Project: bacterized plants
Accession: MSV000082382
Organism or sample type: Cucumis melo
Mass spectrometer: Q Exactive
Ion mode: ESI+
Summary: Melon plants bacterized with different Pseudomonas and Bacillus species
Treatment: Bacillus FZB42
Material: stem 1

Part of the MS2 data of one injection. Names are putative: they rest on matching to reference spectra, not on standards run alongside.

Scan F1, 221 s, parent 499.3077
strong (>30%): 95.0493 [C6H7O+] 97.0651 [C6H9O+] 111.0806 [C7H11O+] 147.1166 [C11H15+] 159.1171 [C12H15+] 161.0963 [C11H13O+] 189.1278 [C13H17O+] 481.2967 [C30H41O5+ loss of H2O]
medium (5-30%): 105.0702 [C8H9+] 123.0806 [C8H11O+] 133.1012 [C10H13+] 171.1169 [C13H15+] 175.1116 [C12H15O+] 463.2822
-> Ion formula C30H43O6+; adduct and structure open. Likely class: Steroids and steroid derivatives.

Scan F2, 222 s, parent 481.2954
strong (>30%): 95.0493 [C6H7O+] 481.2956 [C30H41O5+ precursor]
medium (5-30%): 97.0650 [C6H9O+] 107.0856 [C8H11+] 111.0808 [C7H11O+] 123.0807 [C8H11O+] 145.1013 [C11H13+] 147.1168 [C11H15+] 159.1170 [C12H15+] 171.1174 [C13H15+] 175.1123 [C12H15O+] 189.1275 [C13H17O+] 421.2733 [C28H37O3+ loss of C2H4O2] 463.2845 [C30H39O4+ loss of H2O]
-> Ion formula C30H41O5+; adduct and structure open. Likely class: Steroids and steroid derivatives.

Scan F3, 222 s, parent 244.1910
strong (>30%): 226.1806 [C13H24NO2+ loss of H2O]
medium (5-30%): 81.0702 [C6H9+ loss of C7H17NO3] 83.0858 [C6H11+ loss of C7H15NO3] 95.0856 [C7H11+ loss of C6H15NO3] 97.1013 [C7H13+ loss of C6H13NO3] 107.0855 [C8H11+ loss of C5H15NO3] 121.1013 [C9H13+ loss of C4H13NO3] 163.1485 [C12H19+ loss of CH7NO3] 180.1749 [C12H22N+ loss of CH2O2 + H2O] 181.1588 [C12H21O+ loss of CH5NO2] 208.1698 [C13H22NO+ loss of 2 H2O]
weak (<5%): 198.1859 [C12H24NO+ loss of CH2O2]
-> Ion C13H26NO3+, likely [M+H]+ of C13H25NO3; structure open.
Structure candidates for C13H25NO3 [M+H]+, most likely first: 21% 13-amino-13-oxotridecanoic acid, NC(=O)CCCCCCCCCCCC(=O)O (in silico); 79% other

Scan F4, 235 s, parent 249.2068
strong (>30%): 115.1120 [C7H15O+ loss of C6H14O3] 117.0912 [C6H13O2+ loss of C7H16O2] 173.1536 [C10H21O2+ loss of C3H8O2]
medium (5-30%): 97.1012 [C7H13+ loss of C6H16O4]
weak (<5%): 111.0183 112.9587 143.0860
-> Ion C13H29O4+, likely [M+H]+ of C13H28O4; structure open. Likely class: Organooxygen compounds.
Structure candidates for C13H28O4 [M+H]+, most likely first: 30% Tri(propylene glycol) butyl ether, CCCCOCC(C)OCC(C)OCC(C)O; 8% 2-[2-(2-butoxypropoxy)propoxy]propan-1-ol, CCCCOC(C)COC(C)COC(C)CO; 4% 1-[1-(2-butoxypropoxy)propan-2-yloxy]propan-2-ol, CCCCOC(C)COCC(C)OCC(C)O; 58% other

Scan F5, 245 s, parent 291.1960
strong (>30%): 111.0805 [C7H11O+ loss of C11H16O2] 151.0756 [C9H11O2+ loss of C9H16O] 189.1278 [C13H17O+ loss of C5H10O2] 191.1431 [C13H19O+ loss of C5H8O2] 207.1382 [C13H19O2+ loss of C5H8O] 233.1541 [C15H21O2+ loss of C3H6O] 291.1952 [C18H27O3+ precursor]
medium (5-30%): 95.0857 [C7H11+ loss of C11H16O3] 97.0649 [C6H9O+ loss of C12H18O2] 107.0493 [C7H7O+ loss of C11H20O2] 107.0857 [C8H11+ loss of C10H16O3] 123.0805 [C8H11O+ loss of C10H16O2] 173.1327 [C13H17+ loss of C5H10O3] 197.1168 [C11H17O3+ loss of C7H10]
-> Ion formula C18H27O3+; adduct and structure open.

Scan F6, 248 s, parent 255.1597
strong (>30%): 195.1382 [C12H19O2+ loss of C2H4O2]
medium (5-30%): 95.0856 [C7H11+ loss of C7H12O4] 109.1014 [C8H13+ loss of C6H10O4] 125.0962 [C8H13O+ loss of C6H10O3] 137.0961 [C9H13O+ loss of C5H10O3] 139.0755 [C8H11O2+ loss of C6H12O2] 149.1328 [C11H17+ loss of C3H6O4] 151.1484 [C11H19+ loss of C3H4O4] 167.1435 [C11H19O+ loss of C3H4O3] 255.1594 [C14H23O4+ precursor]
-> Ion C14H23O4+, likely [M+H]+ of C14H22O4; structure open.

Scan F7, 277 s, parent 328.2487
strong (>30%): 79.0544 [C6H7+] 81.0701 [C6H9+] 91.0542 [C7H7+] 93.0700 [C7H9+] 95.0855 [C7H11+] 98.9842 105.0700 [C8H9+] 107.0856 [C8H11+] 109.1012 [C8H13+] 119.0855 [C9H11+] 121.1013 [C9H13+] 133.1011 [C10H13+ loss of C8H21NO4] 173.1175 [C9H17O3+ loss of C9H17NO] 275.2002 [C18H27O2+ loss of 2 H2O + NH3]
-> Ion formula C18H34NO4+; adduct and structure open.

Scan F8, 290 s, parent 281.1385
strong (>30%): 107.0856 [C8H11+ loss of C7H10O5] 135.0805 [C9H11O+ loss of C6H10O4]
medium (5-30%): 83.0493 [C5H7O+ loss of C10H14O4] 85.0286 [C4H5O2+ loss of C11H16O3] 91.0390 [C3H7O3+ loss of C12H14O2] 111.0442 [C6H7O2+ loss of C9H14O3] 119.0856 [C9H11+ loss of C6H10O5] 129.0547 [C6H9O3+ loss of C9H12O2] 147.0651 [C6H11O4+ loss of C9H10O]
weak (<5%): 81.0338 [C5H5O+]
-> Ion formula C15H21O5+; adduct and structure open.
Structure candidates for C15H22O6 [M+H-H2O]+, most likely first: 9% Cc1ccc(C2OC(CO)C(O)C(C(O)CO)O2)cc1C; 5% Cc1ccc(C2OCC(O)C(C(O)C(O)CO)O2)c(C)c1; 86% other

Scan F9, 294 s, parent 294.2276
strong (>30%): 87.0442 [C4H7O2+] 115.1118 [C7H15O+ loss of C7H17NO4] 117.0912 [C6H13O2+ loss of C8H19NO3] 173.1536 [C10H21O2+ loss of C4H11NO3]
medium (5-30%): 249.2063 [C13H29O4+ loss of CH3NO] 275.1301 277.2023 [C14H29O5+ loss of NH3]
weak (<5%): 158.8252
-> Ion C14H32NO5+, likely [M+NH4]+ of C14H28O5; structure open.
Structure candidates for C14H28O5 [M+NH4]+, most likely first: 9% 2-[2-(2-butoxypropoxy)propoxy]propyl formate, CCCCOC(C)COC(C)COC(C)COC=O; 7% CCCCOCC(C)OCC(C)OCC(C)OC=O (in silico); 3% CCCCOCCCOCCCOCCCOC=O (in silico); 3% 2-[2-(2-butan-2-yloxypropoxy)propoxy]propyl formate, CCC(C)OC(C)COC(C)COC(C)COC=O; 78% other

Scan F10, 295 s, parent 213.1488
strong (>30%): 111.0441 [C6H7O2+ loss of C6H14O] 135.1168 [C10H15+ loss of C2H6O3] 163.1119 [C11H15O+ loss of CH6O2] 181.1224 [C11H17O2+ loss of CH4O]
medium (5-30%): 93.0700 [C7H9+ loss of C5H12O3] 95.0856 [C7H11+ loss of C5H10O3] 107.0856 [C8H11+ loss of C4H10O3] 125.0598 [C7H9O2+ loss of C5H12O] 135.0805 [C9H11O+ loss of C3H10O2] 139.0753 [C8H11O2+ loss of C4H10O] 145.1012 [C11H13+ loss of CH8O3] 153.1273 [C10H17O+ loss of C2H4O2] 195.1381 [C12H19O2+ loss of H2O]
weak (<5%): 85.0649 [C5H9O+ loss of C7H12O2]
-> Ion formula C12H21O3+; adduct and structure open.

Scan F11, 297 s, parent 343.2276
strong (>30%): 93.0700 [C7H9+] 95.0492 [C6H7O+] 95.0856 [C7H11+] 105.0701 [C8H9+] 107.0853 [C8H11+] 115.0752 [C6H11O2+] 123.0804 [C8H11O+] 145.1014 [C11H13+ loss of C11H18O3] 151.0755 [C9H11O2+ loss of C13H20O] 163.1120 [C11H15O+ loss of C11H16O2] 221.1535 [C14H21O2+ loss of C8H10O] 343.2264 [C22H31O3+ precursor]
medium (5-30%): 117.0700 [C9H9+] 165.0910 [C10H13O2+ loss of C12H18O]
-> Ion formula C22H31O3+; adduct and structure open.

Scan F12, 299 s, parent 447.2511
strong (>30%): 81.0701 [C6H9+] 95.0856 [C7H11+] 112.9999 [CH6O4P+] 335.2581 [C21H35O3+ loss of CH5O4P]
medium (5-30%): 79.0545 [C6H7+] 93.0700 [C7H9+] 107.0856 [C8H11+] 109.1013 [C8H13+] 119.0857 [C9H11+] 121.1013 [C9H13+] 133.1011 [C10H13+] 135.1169 [C10H15+] 169.0262 [C4H10O5P+] 261.2215 [C18H29O+ loss of C4H11O6P]
-> Ion C22H40O7P+, likely [M+H]+ of C22H39O7P; structure open. Likely class: Glycerophospholipids.
Structure candidates for C22H39O7P [M+H]+, most likely first: 11% CCC=CCC=CCC=CCCCCCCCC(=O)OCC(O)COP(=O)(O)OC (in silico); 4% CCC=CCC=CCC=CCCCCCCCC(=O)OC(CO)COP(=O)(O)OC (in silico); 85% other

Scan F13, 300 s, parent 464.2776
strong (>30%): 335.2581 [C21H35O3+ loss of CH8NO4P]
medium (5-30%): 79.0545 [C6H7+] 81.0701 [C6H9+] 93.0700 [C7H9+] 95.0856 [C7H11+] 107.0855 [C8H11+] 109.1013 [C8H13+] 112.9999 [CH6O4P+] 121.1012 [C9H13+] 169.0262 [C4H10O5P+] 261.2211 [C18H29O+]
weak (<5%): 105.0699 [C8H9+] 135.1168 [C10H15+]
-> Ion C22H43NO7P+, likely [M+NH4]+ of C22H39O7P; structure open. Likely class: Glycerophospholipids.
Structure candidates for C22H39O7P [M+NH4]+, most likely first: 16% CCC=CCC=CCC=CCCCCCCCC(=O)OCC(O)COP(=O)(O)OC (in silico); 3% CCC=CCC=CCC=CCCCCCCCC(=O)OC(CO)COP(=O)(O)OC (in silico); 81% other

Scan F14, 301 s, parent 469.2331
strong (>30%): 134.9818 [CH5NaO4P+] 335.2588 [C21H35O3+ loss of CH4NaO4P] 469.2326 [C22H39NaO7P+ precursor]
medium (5-30%): 81.0702 [C6H9+] 93.0701 [C7H9+] 95.0856 [C7H11+] 107.0855 [C8H11+] 357.2402
weak (<5%): 79.0545 [C6H7+] 109.1015 [C8H13+] 323.1581
-> Ion C22H39NaO7P+, likely [M+Na]+ of C22H39O7P; structure open.

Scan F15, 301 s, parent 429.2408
strong (>30%): 112.9999 [CH6O4P+] 169.0262 [C4H10O5P+]
medium (5-30%): 81.0702 [C6H9+] 95.0857 [C7H11+] 107.0857 [C8H11+] 119.0856 [C9H11+] 121.1013 [C9H13+] 133.1013 [C10H13+] 135.1168 [C10H15+] 243.2103 [C18H27+ loss of C4H11O6P] 261.2214 [C18H29O+ loss of C4H9O5P]
weak (<5%): 93.0700 [C7H9+] 149.1331 [C11H17+]
-> Ion formula C22H38O6P+; adduct and structure open. Another ion of the same compound would help confirm this.

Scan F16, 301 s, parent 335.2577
strong (>30%): 81.0701 [C6H9+] 93.0700 [C7H9+] 95.0856 [C7H11+] 335.2573 [C21H35O3+ precursor]
medium (5-30%): 79.0544 [C6H7+] 91.0542 [C7H7+] 105.0699 [C8H9+] 107.0856 [C8H11+] 109.1013 [C8H13+] 119.0856 [C9H11+] 121.1012 [C9H13+] 133.1013 [C10H13+] 135.1168 [C10H15+] 149.1325 [C11H17+ loss of C10H18O3]
-> Ion formula C21H35O3+; adduct and structure open.

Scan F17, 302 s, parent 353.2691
strong (>30%): 81.0701 [C6H9+] 93.0701 [C7H9+] 95.0856 [C7H11+] 109.1010 [C8H13+] 121.1012 [C9H13+] 135.1168 [C10H15+] 243.2114 [C18H27+ loss of C3H10O4] 261.2210 [C18H29O+ loss of C3H8O3]
medium (5-30%): 79.0545 [C6H7+] 107.0854 [C8H11+] 119.0857 [C9H11+] 145.1011 [C11H13+] 149.1327 [C11H17+] 173.1323 [C13H17+ loss of C8H20O4]
-> Ion formula C21H37O4+; adduct and structure open. Likely class: Fatty Acyls.

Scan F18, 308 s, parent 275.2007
strong (>30%): 81.0701 [C6H9+ loss of C12H18O2] 105.0700 [C8H9+ loss of C10H18O2] 119.0856 [C9H11+ loss of C9H16O2] 133.1013 [C10H13+ loss of C8H14O2] 149.0963 [C10H13O+ loss of C8H14O] 275.2006 [C18H27O2+ precursor]
medium (5-30%): 79.0545 [C6H7+ loss of C12H20O2] 91.0544 [C7H7+ loss of C11H20O2] 93.0700 [C7H9+ loss of C11H18O2] 107.0856 [C8H11+ loss of C10H16O2] 131.0857 [C10H11+ loss of C8H16O2] 145.1014 [C11H13+ loss of C7H14O2] 147.1170 [C11H15+ loss of C7H12O2] 257.1901 [C18H25O+ loss of H2O]
-> Ion formula C18H27O2+; adduct and structure open. Likely class: Fatty Acyls.

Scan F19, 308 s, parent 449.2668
strong (>30%): 112.9999 [CH6O4P+] 169.0262 [C4H10O5P+] 337.2739 [C21H37O3+ loss of CH5O4P]
medium (5-30%): 81.0701 [C6H9+] 83.0857 [C6H11+] 93.0700 [C7H9+] 95.0856 [C7H11+] 97.1013 [C7H13+] 107.0856 [C8H11+] 109.1013 [C8H13+] 121.1012 [C9H13+] 123.1168 [C9H15+] 263.2371 [C18H31O+ loss of C4H11O6P]
weak (<5%): 133.1011 [C10H13+]
-> Ion C22H42O7P+, likely [M+H]+ of C22H41O7P; structure open. Likely class: Glycerophospholipids.
Structure candidates for C22H41O7P [M+H]+, most likely first: 44% CCCCCC=CCC=CCCCCCCCC(=O)OCC(O)COP(=O)(O)OC; 5% CCCCCC=CCC=CCCCCCCCC(=O)OC(CO)COP(=O)(O)OC (in silico); 51% other

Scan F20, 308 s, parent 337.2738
strong (>30%): 81.0701 [C6H9+] 95.0856 [C7H11+] 337.2738 [C21H37O3+ precursor]
medium (5-30%): 79.0545 [C6H7+] 83.0857 [C6H11+] 91.0543 [C7H7+] 93.0700 [C7H9+] 97.1013 [C7H13+] 107.0856 [C8H11+] 109.1013 [C8H13+] 121.1013 [C9H13+] 123.1169 [C9H15+] 133.1012 [C10H13+] 147.1168 [C11H15+ loss of C10H22O3]
-> Ion formula C21H37O3+; adduct and structure open.

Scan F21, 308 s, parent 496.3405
strong (>30%): 104.1071 [C5H14NO+] 184.0735 [C5H15NO4P+]
medium (5-30%): 86.0966 [C5H12N+] 125.0000 [C2H6O4P+] 478.3307 [C24H49NO6P+ loss of H2O] 496.3406 [C24H51NO7P+ precursor]
-> LPC 16:0, C24H50NO7P, [M+H]+; lysophosphatidylcholine by its class-specific fragments.

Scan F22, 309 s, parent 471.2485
strong (>30%): 134.9819 [CH5NaO4P+] 337.2736 [C21H37O3+ loss of CH4NaO4P] 471.2492 [C22H41NaO7P+ precursor]
medium (5-30%): 81.0701 [C6H9+] 95.0855 [C7H11+] 109.1011 [C8H13+] 359.2560 [C21H36NaO3+ loss of CH5O4P]
-> Ion C22H41NaO7P+, likely [M+Na]+ of C22H41O7P; structure open.
Structure candidates for C22H41O7P [M+Na]+, most likely first: 43% CCCCCC=CCC=CCCCCCCCC(=O)OCC(O)COP(=O)(O)OC; 6% CCCCCC=CCC=CCCCCCCCC(=O)OC(CO)COP(=O)(O)OC (in silico); 51% other

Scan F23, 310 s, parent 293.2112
strong (>30%): 79.0545 [C6H7+] 81.0701 [C6H9+] 93.0701 [C7H9+] 105.0699 [C8H9+ loss of C10H20O3] 107.0856 [C8H11+ loss of C10H18O3] 119.0857 [C9H11+ loss of C9H18O3] 133.1013 [C10H13+ loss of C8H16O3] 147.1170 [C11H15+ loss of C7H14O3] 149.0963 [C10H13O+ loss of C8H16O2] 275.2006 [C18H27O2+ loss of H2O]
medium (5-30%): 91.0543 [C7H7+] 109.1012 [C8H13+ loss of C10H16O3] 121.1012 [C9H13+ loss of C9H16O3] 125.0961 [C8H13O+ loss of C10H16O2]
-> Ion formula C18H29O3+; adduct and structure open. Likely class: Fatty Acyls.

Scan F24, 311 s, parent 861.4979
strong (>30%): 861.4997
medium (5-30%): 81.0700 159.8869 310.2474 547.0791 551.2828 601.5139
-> Unassigned.

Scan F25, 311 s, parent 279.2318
strong (>30%): 81.0701 [C6H9+ loss of C12H22O2] 95.0856 [C7H11+ loss of C11H20O2] 109.1012 [C8H13+ loss of C10H18O2]
medium (5-30%): 79.0544 [C6H7+] 93.0699 [C7H9+ loss of C11H22O2] 107.0856 [C8H11+ loss of C10H20O2] 121.1012 [C9H13+ loss of C9H18O2] 123.1168 [C9H15+ loss of C9H16O2] 135.1165 [C10H15+ loss of C8H16O2] 137.1325 [C10H17+ loss of C8H14O2] 159.1167 173.1325 209.1538 [C13H21O2+ loss of C5H10] 279.2315 [C18H31O2+ precursor]
-> [M+H]+ of FA 18:3, C18H30O2; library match, given at the level the spectrum supports. Double-bond position and branching are not determined.

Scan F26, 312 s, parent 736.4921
strong (>30%): 93.0701 [C7H9+] 595.4722 [C39H63O4+ loss of C2H8NO4P]
medium (5-30%): 79.0543 [C6H7+] 81.0702 [C6H9+] 91.0543 [C7H7+] 95.0855 [C7H11+] 105.0700 [C8H9+] 107.0857 [C8H11+] 109.1013 [C8H13+] 119.0857 [C9H11+] 121.1014 [C9H13+] 133.1014 [C10H13+] 135.1167 [C10H15+]
weak (<5%): 120.9659
-> [M+H]+ of PE 36:6, C41H70NO8P (rule-based lipid annotation).

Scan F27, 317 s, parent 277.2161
strong (>30%): 79.0544 [C6H7+ loss of C12H22O2] 81.0336 [C5H5O+ loss of C13H24O] 81.0700 [C6H9+ loss of C12H20O2] 93.0699 [C7H9+ loss of C11H20O2] 95.0492 [C6H7O+ loss of C12H22O] 107.0856 [C8H11+ loss of C10H18O2] 151.1117 [C10H15O+ loss of C8H14O] 277.2159 [C18H29O2+ precursor]
medium (5-30%): 95.0857 [C7H11+ loss of C11H18O2] 105.0699 [C8H9+ loss of C10H20O2] 133.1011 [C10H13+ loss of C8H16O2] 147.1171 [C11H15+ loss of C7H14O2] 161.1324 [C12H17+ loss of C6H12O2] 235.1691 [C15H23O2+ loss of C3H6]
-> Ion formula C18H29O2+; adduct and structure open.

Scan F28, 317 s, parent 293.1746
strong (>30%): 237.1122 [C13H17O4+ loss of C4H8] 293.1744 [C17H25O4+ precursor]
medium (5-30%): 153.0549 [C8H9O3+ loss of C9H16O] 181.0498 [C9H9O4+ loss of C8H16] 191.1064 [C12H15O2+ loss of C5H10O2] 209.1174 [C12H17O3+ loss of C5H8O] 219.1018 [C13H15O3+ loss of C4H10O] 251.1281 [C14H19O4+ loss of C3H6]
weak (<5%): 111.0441 [C6H7O2+ loss of C11H18O2] 149.0960 [C10H13O+ loss of C7H12O3] 149.1326 [C11H17+ loss of C6H8O4] 163.1120 [C11H15O+ loss of C6H10O3] 173.0964 [C12H13O+ loss of C5H12O3] 247.1697 [C16H23O2+ loss of CH2O2]
-> Ion formula C17H25O4+; adduct and structure open.

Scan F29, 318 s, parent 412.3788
strong (>30%): 255.2320 [C16H31O2+ loss of C9H19NO] 312.2895 [C19H38NO2+ loss of C6H12O] 412.3788 [C25H50NO3+ precursor]
medium (5-30%): 85.0650 [C5H9O+] 102.0914 [C5H12NO+] 272.2582 [C16H34NO2+ loss of C9H16O]
weak (<5%): 84.0809 [C5H10N+] 123.1169 [C9H15+]
-> Ion C25H50NO3+, likely [M+H]+ of C25H49NO3; structure open. Likely class: Fatty Acyls.
Structure candidates for C25H49NO3 [M+H]+, most likely first: 18% CCCCCCCCCCCCCC(=O)OCCN1C(C)(C)CC(O)CC1(C)C (in silico); 82% other

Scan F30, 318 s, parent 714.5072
strong (>30%): 573.4883 [C37H65O4+ loss of C2H8NO4P]
medium (5-30%): 79.0544 [C6H7+] 81.0701 [C6H9+] 83.0856 [C6H11+] 93.0699 [C7H9+] 95.0856 [C7H11+] 107.0855 [C8H11+] 109.1012 [C8H13+] 121.1013 [C9H13+] 123.1169 [C9H15+] 135.1167 [C10H15+] 262.2519 585.4861 [C38H65O4+ loss of CH8NO4P] 599.5037
-> [M+H]+ of PE 34:3, C39H72NO8P (rule-based lipid annotation). Sum composition; the individual chains are not resolved.
